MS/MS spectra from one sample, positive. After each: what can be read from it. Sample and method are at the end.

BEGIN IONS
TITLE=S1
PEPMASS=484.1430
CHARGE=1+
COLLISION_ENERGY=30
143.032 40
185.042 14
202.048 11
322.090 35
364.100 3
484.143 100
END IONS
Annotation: C19H27NNaO12+; most likely C19H27NO12 as [M+Na]+. No structure assigned. Confidence 0.99. RT 7.9 min.
Annotated peaks: 143.032: C4H8NaO4+; 185.042: C6H10NaO5+; 202.048: C9H9NNaO3+; 322.090: C13H17NNaO7+ (loss of C6H10O5); 364.100: C15H19NNaO8+ (loss of C4H8O4); 484.143: precursor

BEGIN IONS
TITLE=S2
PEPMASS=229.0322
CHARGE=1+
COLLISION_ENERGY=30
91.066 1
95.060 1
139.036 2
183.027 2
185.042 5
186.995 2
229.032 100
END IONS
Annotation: Ion formula C7H10NaO7+; adduct and structure open. Confidence 0.95. RT 7.8 min.
Annotated peaks: 139.036: C5H8NaO3+ (loss of C2H2O4); 183.027: C6H8NaO5+ (loss of CH2O2); 185.042: C6H10NaO5+ (loss of CO2); 229.032: precursor

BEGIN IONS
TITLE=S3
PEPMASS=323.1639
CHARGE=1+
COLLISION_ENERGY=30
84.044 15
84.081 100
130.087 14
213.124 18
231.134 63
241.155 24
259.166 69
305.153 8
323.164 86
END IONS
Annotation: Best ion formula, uncertain: C13H27N2O5S+. Confidence 0.81. RT 7.8 min.
Annotated peaks: 84.044: C4H6NO+; 84.081: C5H10N+; 130.087: C6H12NO2+ (loss of C7H15NO3S); 213.124: C10H17N2O3+ (loss of C3H10O2S); 231.134: C10H19N2O4+ (loss of C3H8OS); 241.155: C12H21N2O3+ (loss of CH6O2S); 259.166: C12H23N2O4+ (loss of CH4OS); 305.153: C13H25N2O4S+ (loss of H2O); 323.164: precursor

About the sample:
Organism or sample type: Arabidopsis thaliana
Mass spectrometer: Thermo Q Exactive HF hybrid Orbitrap
Sample metadata: material: plant tissue; method: HILIC amide, positive mode
Dataset: Arabidopsis Nit1 knockout metabolomics
Accession: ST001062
